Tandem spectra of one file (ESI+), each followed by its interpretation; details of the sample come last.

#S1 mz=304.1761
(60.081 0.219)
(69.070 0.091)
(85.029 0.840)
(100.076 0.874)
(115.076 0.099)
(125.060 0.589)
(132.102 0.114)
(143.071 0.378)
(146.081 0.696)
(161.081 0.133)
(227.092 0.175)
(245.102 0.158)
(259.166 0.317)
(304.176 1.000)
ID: [M+H]+ of CAR 7:1;O2, C14H25NO6 (rule-based lipid annotation). RT 66 s.
Peak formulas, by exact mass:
- 60.081 = C3H10N+
- 69.070 = C5H9+
- 85.029 = C4H5O2+
- 100.076 = C5H10NO+
- 115.076 = C6H11O2+ (loss of C8H15NO4)
- 125.060 = C7H9O2+ (loss of C7H17NO4)
- 132.102 = C6H14NO2+ (loss of C8H12O4)
- 143.071 = C7H11O3+ (loss of C7H15NO3)
- 146.081 = C6H12NO3+ (loss of C8H14O3)
- 161.081 = C7H13O4+ (loss of C7H13NO2)
- 227.092 = C11H15O5+ (loss of C3H11NO)
- 245.102 = C11H17O6+ (loss of C3H9N)
- 304.176 = precursor

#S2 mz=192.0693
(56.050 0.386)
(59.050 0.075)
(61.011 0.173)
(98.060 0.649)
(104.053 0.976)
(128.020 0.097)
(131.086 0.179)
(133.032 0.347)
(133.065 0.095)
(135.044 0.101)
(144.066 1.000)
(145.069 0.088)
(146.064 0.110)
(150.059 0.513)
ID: C7H13NO3S, seen as [M+H]+. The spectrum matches N-acetyl-dl-methionine, CSCCC(NC(C)=O)C(=O)O (MSI level 2). Alternative with the same formula: CCCC(=O)NC(CS)C(=O)O. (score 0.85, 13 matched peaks). RT 68 s.
Peak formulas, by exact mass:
- 56.050 = C3H6N+ (loss of C4H8O3S)
- 61.011 = C2H5S+ (loss of C5H9NO3)
- 98.060 = C5H8NO+ (loss of C2H6O2S)
- 104.053 = C4H10NS+ (loss of C3H4O3)
- 133.032 = C5H9O2S+ (loss of C2H5NO)
- 144.066 = C6H10NO3+ (loss of CH4S)
- 146.064 = C6H12NOS+ (loss of CH2O2)
- 150.059 = C5H12NO2S+ (loss of C2H2O)

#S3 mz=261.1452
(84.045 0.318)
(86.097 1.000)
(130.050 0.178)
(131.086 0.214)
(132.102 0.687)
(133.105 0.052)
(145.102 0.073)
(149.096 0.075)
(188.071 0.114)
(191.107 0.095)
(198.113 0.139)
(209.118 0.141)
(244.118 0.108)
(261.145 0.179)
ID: Tentative: gamma-Glutamylleucine (C11H20N2O5, [M+H]+), CC(C)CC(N=C(O)CCC(N)C(=O)O)C(=O)O, or a close isomer. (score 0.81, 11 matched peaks). RT 68 s.
Peak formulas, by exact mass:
- 84.045 = C4H6NO+ (loss of C7H15NO4)
- 86.097 = C5H12N+ (loss of C6H9NO5)
- 130.050 = C5H8NO3+ (loss of C6H13NO2)
- 132.102 = C6H14NO2+ (loss of C5H7NO3)
- 198.113 = C10H16NO3+ (loss of CH5NO2)
- 244.118 = C11H18NO5+ (loss of NH3)
- 261.145 = precursor

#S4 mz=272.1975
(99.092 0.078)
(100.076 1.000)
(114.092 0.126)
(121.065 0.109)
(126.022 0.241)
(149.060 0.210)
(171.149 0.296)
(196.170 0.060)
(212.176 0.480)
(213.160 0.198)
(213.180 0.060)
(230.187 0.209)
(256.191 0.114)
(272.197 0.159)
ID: Best ion formula, uncertain: C13H26N3O3+. (p = 0.70). RT 69 s.
Peak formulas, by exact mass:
- 99.092 = C5H11N2+ (loss of C8H15NO3)
- 100.076 = C5H10NO+ (loss of C8H16N2O2)
- 114.092 = C6H12NO+ (loss of C7H14N2O2)
- 121.065 = C8H9O+ (loss of C5H17N3O2)
- 149.060 = C9H9O2+ (loss of C4H17N3O)
- 171.149 = C9H19N2O+ (loss of C4H7NO2)
- 196.170 = C12H22NO+ (loss of CH4N2O2)
- 212.176 = C11H22N3O+ (loss of C2H4O2)
- 213.160 = C11H21N2O2+ (loss of C2H5NO)
- 230.187 = C11H24N3O2+ (loss of C2H2O)
- 272.197 = precursor

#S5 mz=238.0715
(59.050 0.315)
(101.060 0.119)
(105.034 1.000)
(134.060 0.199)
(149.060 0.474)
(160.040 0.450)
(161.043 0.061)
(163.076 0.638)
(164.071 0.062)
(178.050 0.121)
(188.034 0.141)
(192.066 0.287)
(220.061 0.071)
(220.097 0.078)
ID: Likely formula C11H11NO5 ([M+H]+, ion C11H12NO5+). (p = 0.95). RT 69 s.
Peak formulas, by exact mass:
- 59.050 = C3H7O+ (loss of C8H5NO4)
- 101.060 = C5H9O2+ (loss of C6H3NO3)
- 105.034 = C7H5O+ (loss of C4H7NO4)
- 134.060 = C8H8NO+ (loss of C3H4O4)
- 149.060 = C9H9O2+ (loss of C2H3NO3)
- 160.040 = C9H6NO2+ (loss of C2H6O3)
- 163.076 = C10H11O2+ (loss of CHNO3)
- 164.071 = C9H10NO2+ (loss of C2H2O3)
- 178.050 = C9H8NO3+ (loss of C2H4O2)
- 188.034 = C10H6NO3+ (loss of CH6O2)
- 192.066 = C10H10NO3+ (loss of CH2O2)
- 220.061 = C11H10NO4+ (loss of H2O)

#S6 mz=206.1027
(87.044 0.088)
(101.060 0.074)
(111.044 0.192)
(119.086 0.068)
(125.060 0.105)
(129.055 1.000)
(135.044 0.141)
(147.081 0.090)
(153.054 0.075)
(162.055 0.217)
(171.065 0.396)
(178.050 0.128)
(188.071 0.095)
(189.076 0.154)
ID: Likely formula C8H12O5 ([M+NH4]+, ion C8H16NO5+). (p = 0.94). RT 69 s.
Peak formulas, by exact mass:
- 87.044 = C4H7O2+ (loss of C4H9NO3)
- 101.060 = C5H9O2+ (loss of C3H7NO3)
- 111.044 = C6H7O2+ (loss of C2H9NO3)
- 125.060 = C7H9O2+ (loss of CH7NO3)
- 129.055 = C6H9O3+ (loss of C2H7NO2)
- 135.044 = C8H7O2+ (loss of H9NO3)
- 153.054 = C8H9O3+ (loss of 2 H2O + NH3)
- 171.065 = C8H11O4+ (loss of H2O + NH3)
- 189.076 = C8H13O5+ (loss of NH3)
Possible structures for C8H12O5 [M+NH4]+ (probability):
- 2-[(2S,5R)-5-(carboxymethyl)oxolan-2-yl]acetic acid, O=C(O)CC1CCC(CC(=O)O)O1 0.28
- not listed 0.72

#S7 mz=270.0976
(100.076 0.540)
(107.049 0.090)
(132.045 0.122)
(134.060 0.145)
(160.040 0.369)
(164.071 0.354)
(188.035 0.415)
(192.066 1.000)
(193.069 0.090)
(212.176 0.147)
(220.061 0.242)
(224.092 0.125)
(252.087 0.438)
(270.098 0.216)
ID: Likely formula C12H15NO6 ([M+H]+, ion C12H16NO6+). (p = 0.96). RT 70 s.
Peak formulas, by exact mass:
- 100.076 = C5H10NO+ (loss of C7H6O5)
- 107.049 = C7H7O+ (loss of C5H9NO5)
- 132.045 = C8H6NO+ (loss of C4H10O5)
- 134.060 = C8H8NO+ (loss of C4H8O5)
- 160.040 = C9H6NO2+ (loss of C3H10O4)
- 164.071 = C9H10NO2+ (loss of C3H6O4)
- 188.035 = C10H6NO3+ (loss of C2H10O3)
- 192.066 = C10H10NO3+ (loss of C2H6O3)
- 220.061 = C11H10NO4+ (loss of CH6O2)
- 224.092 = C11H14NO4+ (loss of CH2O2)
- 252.087 = C12H14NO5+ (loss of H2O)
- 270.098 = precursor

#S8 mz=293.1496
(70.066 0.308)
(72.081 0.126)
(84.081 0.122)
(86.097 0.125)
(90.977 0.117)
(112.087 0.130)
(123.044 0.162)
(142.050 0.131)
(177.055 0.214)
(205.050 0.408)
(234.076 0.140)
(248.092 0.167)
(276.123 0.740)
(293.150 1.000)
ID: Best ion formula, uncertain: C15H21N2O4+. (p = 0.56). RT 71 s.
Peak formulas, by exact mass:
- 70.066 = C4H8N+
- 72.081 = C4H10N+
- 84.081 = C5H10N+
- 86.097 = C5H12N+
- 123.044 = C7H7O2+ (loss of C8H14N2O2)
- 142.050 = C6H8NO3+ (loss of C9H13NO)
- 177.055 = C10H9O3+ (loss of C5H12N2O)
- 205.050 = C11H9O4+ (loss of C4H12N2)
- 234.076 = C12H12NO4+ (loss of C3H9N)
- 248.092 = C13H14NO4+ (loss of C2H7N)
- 276.123 = C15H18NO4+ (loss of NH3)
- 293.150 = precursor

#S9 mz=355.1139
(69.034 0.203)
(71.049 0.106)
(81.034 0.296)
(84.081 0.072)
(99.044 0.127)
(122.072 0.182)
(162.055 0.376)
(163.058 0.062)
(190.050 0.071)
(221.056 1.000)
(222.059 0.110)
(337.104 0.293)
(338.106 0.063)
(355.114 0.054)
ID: Level 4: C15H18N2O8 | [M+H]+. RT 71 s.
Peak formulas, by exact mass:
- 69.034 = C4H5O+
- 71.049 = C4H7O+
- 81.034 = C5H5O+
- 84.081 = C5H10N+
- 99.044 = C5H7O2+
- 162.055 = C9H8NO2+ (loss of C6H11NO6)
- 190.050 = C10H8NO3+ (loss of C5H11NO5)
- 221.056 = C10H9N2O4+ (loss of C5H10O4)
- 337.104 = C15H17N2O7+ (loss of H2O)
- 355.114 = precursor

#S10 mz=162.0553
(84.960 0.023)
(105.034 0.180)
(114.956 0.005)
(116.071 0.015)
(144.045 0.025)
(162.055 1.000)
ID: Ion formula C9H8NO2+; adduct and structure open. (p = 1.00). RT 71 s.
Peak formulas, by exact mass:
- 105.034 = C7H5O+ (loss of C2H3NO)
- 144.045 = C9H6NO+ (loss of H2O)
- 162.055 = precursor

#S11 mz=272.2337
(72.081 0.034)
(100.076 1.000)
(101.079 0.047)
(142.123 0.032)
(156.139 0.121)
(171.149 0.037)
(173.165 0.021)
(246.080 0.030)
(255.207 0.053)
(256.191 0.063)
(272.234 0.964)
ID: Likely formula C14H29N3O2 ([M+H]+, ion C14H30N3O2+). (p = 0.87). RT 72 s.
Peak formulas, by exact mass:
- 100.076 = C5H10NO+ (loss of C9H20N2O)
- 156.139 = C9H18NO+ (loss of C5H12N2O)
- 255.207 = C14H27N2O2+ (loss of NH3)
- 272.234 = precursor

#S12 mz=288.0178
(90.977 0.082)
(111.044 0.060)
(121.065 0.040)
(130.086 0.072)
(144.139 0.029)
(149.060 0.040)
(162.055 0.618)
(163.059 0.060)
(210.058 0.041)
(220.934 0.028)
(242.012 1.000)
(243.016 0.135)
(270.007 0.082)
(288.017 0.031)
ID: Likely formula C10H9NO7S ([M+H]+, ion C10H10NO7S+). (p = 0.95). RT 73 s.
Peak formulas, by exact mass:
- 111.044 = C6H7O2+ (loss of C4H3NO5S)
- 149.060 = C9H9O2+ (loss of CHNO5S)
- 162.055 = C9H8NO2+ (loss of CH2O5S)
- 242.012 = C9H8NO5S+ (loss of CH2O2)
- 270.007 = C10H8NO6S+ (loss of H2O)
- 288.017 = precursor
Possible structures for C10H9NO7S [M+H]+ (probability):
- O=C(O)CC1C(=O)Nc2ccc(OS(=O)(=O)O)cc21 (in silico) 0.11
- not listed 0.89

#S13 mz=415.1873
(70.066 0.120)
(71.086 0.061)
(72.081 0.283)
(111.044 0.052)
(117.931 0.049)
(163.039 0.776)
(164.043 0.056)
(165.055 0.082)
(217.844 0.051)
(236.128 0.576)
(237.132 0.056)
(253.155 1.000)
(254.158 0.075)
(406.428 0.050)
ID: Likely formula C22H26N2O6 ([M+H]+, ion C22H27N2O6+). (p = 0.96). RT 73 s.
Peak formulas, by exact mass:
- 70.066 = C4H8N+
- 71.086 = C5H11+
- 72.081 = C4H10N+
- 111.044 = C6H7O2+
- 163.039 = C9H7O3+
- 165.055 = C9H9O3+
- 236.128 = C13H18NO3+ (loss of C9H9NO3)
- 253.155 = C13H21N2O3+ (loss of C9H6O3)
Possible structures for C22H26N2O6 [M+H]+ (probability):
- O=C(C=Cc1ccc(O)c(O)c1)NCCCCNC(=O)CCc1ccc(O)c(O)c1 (in silico) 0.22
- not listed 0.78

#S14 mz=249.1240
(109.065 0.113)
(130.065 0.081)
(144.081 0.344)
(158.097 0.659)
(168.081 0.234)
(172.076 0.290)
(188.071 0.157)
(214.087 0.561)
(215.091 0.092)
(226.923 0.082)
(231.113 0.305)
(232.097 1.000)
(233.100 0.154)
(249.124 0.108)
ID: Likely formula C13H16N2O3 ([M+H]+, ion C13H17N2O3+). (p = 0.78). RT 74 s.
Peak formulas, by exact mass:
- 109.065 = C7H9O+ (loss of C6H8N2O2)
- 130.065 = C9H8N+ (loss of C4H9NO3)
- 144.081 = C10H10N+ (loss of C3H7NO3)
- 158.097 = C11H12N+ (loss of C2H5NO3)
- 168.081 = C12H10N+ (loss of CH7NO3)
- 172.076 = C11H10NO+ (loss of C2H7NO2)
- 188.071 = C11H10NO2+ (loss of C2H7NO)
- 214.087 = C13H12NO2+ (loss of H2O + NH3)
- 231.113 = C13H15N2O2+ (loss of H2O)
- 232.097 = C13H14NO3+ (loss of NH3)
- 249.124 = precursor
Possible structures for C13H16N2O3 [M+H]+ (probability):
- 2-amino-3-[2-(2-hydroxyethyl)-1H-indol-3-yl]propanoic acid, NC(Cc1c(CCO)[nH]c2ccccc12)C(=O)O 0.19
- NC(CC12OCCC1Nc1ccccc12)C(=O)O 0.03
- NC(CC12CCOC1Nc1ccccc12)C(=O)O 0.03
- not listed 0.75

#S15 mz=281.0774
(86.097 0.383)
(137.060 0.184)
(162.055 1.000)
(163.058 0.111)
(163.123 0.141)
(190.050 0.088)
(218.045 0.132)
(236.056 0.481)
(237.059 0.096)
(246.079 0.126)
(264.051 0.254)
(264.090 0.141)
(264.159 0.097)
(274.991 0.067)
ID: Ion formula C12H13N2O6+; adduct and structure open. (p = 0.98). RT 75 s.
Peak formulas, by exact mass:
- 137.060 = C8H9O2+ (loss of C4H4N2O4)
- 162.055 = C9H8NO2+ (loss of C3H5NO4)
- 190.050 = C10H8NO3+ (loss of C2H5NO3)
- 218.045 = C11H8NO4+ (loss of CH5NO2)
- 236.056 = C11H10NO5+ (loss of CH3NO)
- 264.051 = C12H10NO6+ (loss of NH3)

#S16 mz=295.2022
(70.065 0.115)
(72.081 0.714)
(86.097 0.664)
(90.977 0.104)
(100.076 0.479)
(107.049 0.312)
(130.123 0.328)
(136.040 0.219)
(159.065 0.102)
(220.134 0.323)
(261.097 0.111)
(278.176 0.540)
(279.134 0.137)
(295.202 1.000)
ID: Ion formula C16H27N2O3+; adduct and structure open. (p = 0.99). RT 77 s.
Peak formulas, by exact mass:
- 70.065 = C4H8N+
- 72.081 = C4H10N+
- 86.097 = C5H12N+
- 100.076 = C5H10NO+ (loss of C11H17NO2)
- 107.049 = C7H7O+ (loss of C9H20N2O2)
- 130.123 = C7H16NO+ (loss of C9H11NO2)
- 136.040 = C7H6NO2+ (loss of C9H21NO)
- 220.134 = C13H18NO2+ (loss of C3H9NO)
- 278.176 = C16H24NO3+ (loss of NH3)
- 295.202 = precursor

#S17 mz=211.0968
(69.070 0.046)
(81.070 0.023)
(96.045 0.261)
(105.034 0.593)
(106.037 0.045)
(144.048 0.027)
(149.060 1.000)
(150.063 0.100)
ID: Likely formula C11H14O4 ([M+H]+, ion C11H15O4+). (p = 0.97). RT 78 s.
Peak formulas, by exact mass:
- 69.070 = C5H9+ (loss of C6H6O4)
- 105.034 = C7H5O+ (loss of C4H10O3)
- 149.060 = C9H9O2+ (loss of C2H6O2)
Possible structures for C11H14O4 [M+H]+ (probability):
- 2-(2-Hydroxyethoxy)ethyl benzoate, O=C(OCCOCCO)c1ccccc1 0.56
- not listed 0.44

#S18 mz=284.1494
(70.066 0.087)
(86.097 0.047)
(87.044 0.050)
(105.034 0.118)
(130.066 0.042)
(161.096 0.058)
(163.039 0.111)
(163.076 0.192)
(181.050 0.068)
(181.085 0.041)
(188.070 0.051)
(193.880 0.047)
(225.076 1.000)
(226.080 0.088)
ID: Likely formula C14H22NO5 ([M]+, ion C14H22NO5+). (p = 0.91). RT 78 s.
Peak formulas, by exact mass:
- 70.066 = C4H8N+
- 86.097 = C5H12N+ (loss of C9H10O5)
- 87.044 = C4H7O2+ (loss of C10H15NO3)
- 105.034 = C7H5O+ (loss of C7H17NO4)
- 161.096 = C11H13O+ (loss of C3H9NO4)
- 163.076 = C10H11O2+ (loss of C4H11NO3)
- 181.050 = C9H9O4+ (loss of C5H13NO)
- 188.070 = C11H10NO2+ (loss of C3H12O3)
- 225.076 = C11H13O5+ (loss of C3H9N)
Possible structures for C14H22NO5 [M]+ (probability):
- COc1cc(C(=O)OCC[N+](C)(C)C)cc(OC)c1O (in silico) 0.21
- not listed 0.79

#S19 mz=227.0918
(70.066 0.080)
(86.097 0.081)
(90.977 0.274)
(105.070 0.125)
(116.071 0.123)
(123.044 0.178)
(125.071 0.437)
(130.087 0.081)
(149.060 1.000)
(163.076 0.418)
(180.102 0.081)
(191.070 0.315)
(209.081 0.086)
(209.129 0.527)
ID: Likely formula C11H14O5 ([M+H]+, ion C11H15O5+). (p = 0.94). RT 80 s.
Peak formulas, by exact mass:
- 105.070 = C8H9+ (loss of C3H6O5)
- 123.044 = C7H7O2+ (loss of C4H8O3)
- 149.060 = C9H9O2+ (loss of C2H6O3)
- 163.076 = C10H11O2+ (loss of CH2O2 + H2O)
- 191.070 = C11H11O3+ (loss of 2 H2O)
- 209.081 = C11H13O4+ (loss of H2O)

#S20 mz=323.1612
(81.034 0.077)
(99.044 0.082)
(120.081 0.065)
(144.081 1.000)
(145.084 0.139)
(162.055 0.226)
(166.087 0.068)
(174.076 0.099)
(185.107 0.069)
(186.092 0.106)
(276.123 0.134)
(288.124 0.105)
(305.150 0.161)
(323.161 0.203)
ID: Likely formula C16H22N2O5 ([M+H]+, ion C16H23N2O5+). (p = 0.96). RT 82 s.
Peak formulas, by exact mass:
- 81.034 = C5H5O+
- 99.044 = C5H7O2+
- 120.081 = C8H10N+
- 144.081 = C10H10N+ (loss of C6H13NO5)
- 162.055 = C9H8NO2+ (loss of C7H15NO3)
- 166.087 = C9H12NO2+ (loss of C7H11NO3)
- 174.076 = C7H12NO4+ (loss of C9H11NO)
- 185.107 = C12H13N2+ (loss of C4H10O5)
- 186.092 = C12H12NO+ (loss of C4H11NO4)
- 276.123 = C15H18NO4+ (loss of CH5NO)
- 288.124 = C16H18NO4+ (loss of H2O + NH3)
- 305.150 = C16H21N2O4+ (loss of H2O)
- 323.161 = precursor

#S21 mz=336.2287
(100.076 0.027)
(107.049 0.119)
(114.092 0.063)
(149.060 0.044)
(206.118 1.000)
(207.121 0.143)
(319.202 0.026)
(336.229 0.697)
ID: Likely formula C18H29N3O3 ([M+H]+, ion C18H30N3O3+). (p = 0.99). RT 85 s.
Peak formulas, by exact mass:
- 107.049 = C7H7O+
- 114.092 = C6H12NO+
- 149.060 = C9H9O2+ (loss of C9H21N3O)
- 206.118 = C12H16NO2+ (loss of C6H14N2O)
- 336.229 = precursor
Possible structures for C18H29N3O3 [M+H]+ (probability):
- CC(=O)NCCCCNCCCNC(=O)CCc1ccc(O)cc1 (in silico) 0.22
- not listed 0.78

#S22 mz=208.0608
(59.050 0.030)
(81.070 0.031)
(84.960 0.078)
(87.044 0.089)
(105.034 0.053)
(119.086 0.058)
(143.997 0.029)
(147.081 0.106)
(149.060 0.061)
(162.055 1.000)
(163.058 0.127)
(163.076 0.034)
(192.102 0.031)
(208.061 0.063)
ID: Likely formula C10H9NO4 ([M+H]+, ion C10H10NO4+). (p = 0.95). RT 86 s.
Peak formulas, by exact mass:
- 87.044 = C4H7O2+ (loss of C6H3NO2)
- 105.034 = C7H5O+ (loss of C3H5NO3)
- 149.060 = C9H9O2+ (loss of CHNO2)
- 162.055 = C9H8NO2+ (loss of CH2O2)
- 208.061 = precursor
Possible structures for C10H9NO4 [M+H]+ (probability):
- 2-(6-hydroxy-2-oxo-1,3-dihydroindol-3-yl)acetic acid, O=C(O)CC1C(=O)Nc2cc(O)ccc21 0.11
- 2-(5-hydroxy-2-oxo-1,3-dihydroindol-3-yl)acetic acid, O=C(O)CC1C(=O)Nc2ccc(O)cc21 (in silico) 0.04
- 2-(7-hydroxy-2-oxo-1,3-dihydroindol-3-yl)acetic acid, O=C(O)CC1C(=O)Nc2c(O)cccc21 0.04
- not listed 0.81

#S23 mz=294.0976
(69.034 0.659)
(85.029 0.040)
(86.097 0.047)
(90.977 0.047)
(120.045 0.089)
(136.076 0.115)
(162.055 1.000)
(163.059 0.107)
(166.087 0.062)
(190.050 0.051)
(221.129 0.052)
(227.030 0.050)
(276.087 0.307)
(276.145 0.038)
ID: Likely formula C14H15NO6 ([M+H]+, ion C14H16NO6+). (p = 0.72). RT 87 s.
Peak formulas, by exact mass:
- 69.034 = C4H5O+
- 120.045 = C7H6NO+ (loss of C7H10O5)
- 136.076 = C8H10NO+ (loss of C6H6O5)
- 162.055 = C9H8NO2+ (loss of C5H8O4)
- 166.087 = C9H12NO2+ (loss of C5H4O4)
- 190.050 = C10H8NO3+ (loss of C4H8O3)
- 276.087 = C14H14NO5+ (loss of H2O)

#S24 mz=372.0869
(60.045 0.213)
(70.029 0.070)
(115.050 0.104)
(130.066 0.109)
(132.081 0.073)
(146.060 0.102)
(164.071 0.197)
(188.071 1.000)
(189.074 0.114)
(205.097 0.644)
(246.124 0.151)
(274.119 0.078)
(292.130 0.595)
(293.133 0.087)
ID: Likely formula C14H17N3O7S ([M+H]+, ion C14H18N3O7S+). Class: Carboxylic acids and derivatives. (p = 0.95). RT 89 s.
Peak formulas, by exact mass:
- 60.045 = C2H6NO+
- 70.029 = C3H4NO+
- 115.050 = C4H7N2O2+
- 130.066 = C9H8N+
- 132.081 = C9H10N+
- 146.060 = C9H8NO+
- 164.071 = C9H10NO2+
- 188.071 = C11H10NO2+ (loss of C3H8N2O5S)
- 205.097 = C11H13N2O2+ (loss of C3H5NO5S)
- 246.124 = C13H16N3O2+ (loss of CH2O5S)
- 274.119 = C14H16N3O3+ (loss of H2O4S)
- 292.130 = C14H18N3O4+ (loss of SO3)
Possible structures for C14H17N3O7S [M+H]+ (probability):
- NC(COS(=O)(=O)O)C(=O)NC(Cc1c[nH]c2ccccc12)C(=O)O (in silico) 0.21
- not listed 0.79

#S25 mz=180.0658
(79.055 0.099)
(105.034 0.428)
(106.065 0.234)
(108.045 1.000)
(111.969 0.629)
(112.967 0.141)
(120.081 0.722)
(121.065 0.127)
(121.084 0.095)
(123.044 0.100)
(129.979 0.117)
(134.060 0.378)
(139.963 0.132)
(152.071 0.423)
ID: Ion formula C9H10NO3+; adduct and structure open. (p = 0.98). RT 90 s.
Peak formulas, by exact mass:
- 79.055 = C6H7+ (loss of C3H3NO3)
- 105.034 = C7H5O+ (loss of C2H5NO2)
- 106.065 = C7H8N+ (loss of C2H2O3)
- 108.045 = C6H6NO+ (loss of C3H4O2)
- 121.065 = C8H9O+ (loss of CHNO2)
- 123.044 = C7H7O2+ (loss of C2H3NO)
- 134.060 = C8H8NO+ (loss of CH2O2)
- 152.071 = C8H10NO2+ (loss of CO)
Possible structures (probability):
- 2-[2-formyl-5-(hydroxymethyl)pyrrol-1-yl]propanoic acid, CC(C(=O)O)n1c(C=O)ccc1CO as [M+H-H2O]+ (in silico) 0.09
- CC1C(=O)OCc2ccc(C=O)n21 as [M+H]+ 0.08
- not listed 0.83

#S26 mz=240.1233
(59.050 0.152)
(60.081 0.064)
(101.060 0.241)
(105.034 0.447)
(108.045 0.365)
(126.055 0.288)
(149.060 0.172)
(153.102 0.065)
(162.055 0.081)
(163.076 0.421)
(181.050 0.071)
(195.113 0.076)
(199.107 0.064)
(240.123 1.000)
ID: Best ion formula, uncertain: C12H18NO4+. (p = 0.74). RT 90 s.
Peak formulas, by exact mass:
- 59.050 = C3H7O+ (loss of C9H11NO3)
- 60.081 = C3H10N+ (loss of C9H8O4)
- 101.060 = C5H9O2+ (loss of C7H9NO2)
- 105.034 = C7H5O+ (loss of C5H13NO3)
- 108.045 = C6H6NO+ (loss of C6H12O3)
- 126.055 = C6H8NO2+ (loss of C6H10O2)
- 149.060 = C9H9O2+ (loss of C3H9NO2)
- 162.055 = C9H8NO2+ (loss of C3H10O2)
- 163.076 = C10H11O2+ (loss of C2H7NO2)
- 181.050 = C9H9O4+ (loss of C3H9N)
- 240.123 = precursor

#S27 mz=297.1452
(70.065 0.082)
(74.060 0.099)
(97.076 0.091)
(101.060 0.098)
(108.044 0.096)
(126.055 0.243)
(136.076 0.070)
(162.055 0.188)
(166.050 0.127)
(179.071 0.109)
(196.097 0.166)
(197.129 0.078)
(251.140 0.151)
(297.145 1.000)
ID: Likely formula C14H20N2O5 ([M+H]+, ion C14H21N2O5+). (p = 0.74). RT 91 s.
Peak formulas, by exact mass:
- 70.065 = C4H8N+
- 74.060 = C3H8NO+
- 97.076 = C5H9N2+
- 101.060 = C5H9O2+ (loss of C9H12N2O3)
- 108.044 = C6H6NO+ (loss of C8H15NO4)
- 126.055 = C6H8NO2+ (loss of C8H13NO3)
- 136.076 = C8H10NO+ (loss of C6H11NO4)
- 162.055 = C9H8NO2+ (loss of C5H13NO3)
- 166.050 = C8H8NO3+ (loss of C6H13NO2)
- 179.071 = C10H11O3+ (loss of C4H10N2O2)
- 196.097 = C10H14NO3+ (loss of C4H7NO2)
- 197.129 = C10H17N2O2+ (loss of C4H4O3)
- 251.140 = C13H19N2O3+ (loss of CH2O2)
- 297.145 = precursor

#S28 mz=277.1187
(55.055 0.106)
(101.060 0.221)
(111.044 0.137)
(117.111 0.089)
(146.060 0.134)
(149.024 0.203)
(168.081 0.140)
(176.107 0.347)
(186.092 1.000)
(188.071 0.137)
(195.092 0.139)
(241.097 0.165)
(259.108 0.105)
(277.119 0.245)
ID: Likely formula C14H16N2O4 ([M+H]+, ion C14H17N2O4+). (p = 0.89). RT 92 s.
Peak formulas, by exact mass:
- 55.055 = C4H7+
- 101.060 = C5H9O2+ (loss of C9H8N2O2)
- 111.044 = C6H7O2+ (loss of C8H10N2O2)
- 146.060 = C9H8NO+ (loss of C5H9NO3)
- 149.024 = C8H5O3+ (loss of C6H12N2O)
- 168.081 = C12H10N+ (loss of C2H7NO4)
- 176.107 = C11H14NO+ (loss of C3H3NO3)
- 186.092 = C12H12NO+ (loss of C2H5NO3)
- 188.071 = C11H10NO2+ (loss of C3H7NO2)
- 195.092 = C13H11N2+ (loss of CH6O4)
- 241.097 = C14H13N2O2+ (loss of 2 H2O)
- 259.108 = C14H15N2O3+ (loss of H2O)
- 277.119 = precursor

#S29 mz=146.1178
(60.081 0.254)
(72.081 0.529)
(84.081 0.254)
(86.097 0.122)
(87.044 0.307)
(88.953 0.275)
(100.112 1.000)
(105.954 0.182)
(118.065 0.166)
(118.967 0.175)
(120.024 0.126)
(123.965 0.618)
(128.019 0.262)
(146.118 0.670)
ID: Ion formula C7H16NO2+; adduct and structure open. (p = 1.00). RT 92 s.
Peak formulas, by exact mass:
- 60.081 = C3H10N+ (loss of C4H6O2)
- 72.081 = C4H10N+ (loss of C3H6O2)
- 84.081 = C5H10N+ (loss of C2H6O2)
- 86.097 = C5H12N+ (loss of C2H4O2)
- 87.044 = C4H7O2+ (loss of C3H9N)
- 100.112 = C6H14N+ (loss of CH2O2)
- 146.118 = precursor

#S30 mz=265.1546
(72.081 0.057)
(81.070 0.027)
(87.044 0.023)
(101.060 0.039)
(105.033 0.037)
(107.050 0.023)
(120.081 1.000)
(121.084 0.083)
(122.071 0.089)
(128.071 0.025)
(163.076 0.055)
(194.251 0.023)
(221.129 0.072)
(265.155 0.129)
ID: Likely formula C14H20N2O3 ([M+H]+, ion C14H21N2O3+). (p = 0.95). RT 93 s.
Peak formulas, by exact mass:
- 72.081 = C4H10N+ (loss of C10H11NO3)
- 120.081 = C8H10N+ (loss of C6H11NO3)
- 163.076 = C10H11O2+ (loss of C4H10N2O)
- 221.129 = C12H17N2O2+ (loss of C2H4O)
- 265.155 = precursor
Possible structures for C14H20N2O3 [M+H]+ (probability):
- Phenylalanylvaline, CC(C)C(NC(=O)C(N)Cc1ccccc1)C(=O)O 0.09
- CC(C)C(NC(=O)CNCc1ccccc1)C(=O)O 0.05
- not listed 0.86

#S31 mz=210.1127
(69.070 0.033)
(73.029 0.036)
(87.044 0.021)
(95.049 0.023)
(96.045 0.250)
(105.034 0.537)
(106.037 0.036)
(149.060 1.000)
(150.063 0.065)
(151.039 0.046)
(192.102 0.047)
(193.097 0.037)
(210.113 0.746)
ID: Ion formula C11H16NO3+; adduct and structure open. (p = 0.96). RT 93 s.
Peak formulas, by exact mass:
- 96.045 = C5H6NO+ (loss of C6H10O2)
- 105.034 = C7H5O+ (loss of C4H11NO2)
- 149.060 = C9H9O2+ (loss of C2H7NO)
- 151.039 = C8H7O3+ (loss of C3H9N)
- 192.102 = C11H14NO2+ (loss of H2O)
- 210.113 = precursor
Possible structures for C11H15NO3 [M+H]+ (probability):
- N,N-bis(2-hydroxyethyl)benzamide, O=C(c1ccccc1)N(CCO)CCO 0.22
- not listed 0.78

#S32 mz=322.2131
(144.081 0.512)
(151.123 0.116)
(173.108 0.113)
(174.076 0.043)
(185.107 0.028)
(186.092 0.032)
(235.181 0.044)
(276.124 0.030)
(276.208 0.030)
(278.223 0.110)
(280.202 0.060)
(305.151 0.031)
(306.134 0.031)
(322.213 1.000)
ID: Best ion formula, uncertain: C17H28N3O3+. (p = 0.66). RT 94 s.
Peak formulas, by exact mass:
- 144.081 = C10H10N+ (loss of C7H18N2O3)
- 151.123 = C9H15N2+ (loss of C8H13NO3)
- 173.108 = C11H13N2+ (loss of C6H15NO3)
- 235.181 = C14H23N2O+ (loss of C3H5NO2)
- 276.208 = C16H26N3O+ (loss of CH2O2)
- 278.223 = C16H28N3O+ (loss of CO2)
- 280.202 = C15H26N3O2+ (loss of C2H2O)
- 322.213 = precursor

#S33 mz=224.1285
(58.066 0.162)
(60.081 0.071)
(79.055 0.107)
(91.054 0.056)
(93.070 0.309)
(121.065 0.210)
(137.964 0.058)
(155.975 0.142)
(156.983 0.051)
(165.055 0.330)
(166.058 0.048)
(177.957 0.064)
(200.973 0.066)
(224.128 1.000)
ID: Ion formula C12H18NO3+; adduct and structure open. (p = 1.00). RT 94 s.
Peak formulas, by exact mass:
- 58.066 = C3H8N+ (loss of C9H10O3)
- 60.081 = C3H10N+ (loss of C9H8O3)
- 79.055 = C6H7+ (loss of C6H11NO3)
- 91.054 = C7H7+ (loss of C5H11NO3)
- 93.070 = C7H9+ (loss of C5H9NO3)
- 121.065 = C8H9O+ (loss of C4H9NO2)
- 165.055 = C9H9O3+ (loss of C3H9N)
- 224.128 = precursor

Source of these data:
Organism or sample type: Mus musculus
Instrument: Q Exactive
Sample metadata: method: C18 positive mode DDA Q Exactive; material: feces
Project: Maternal Infant Mouse Antibiotics
Keywords: antibiotics, milk
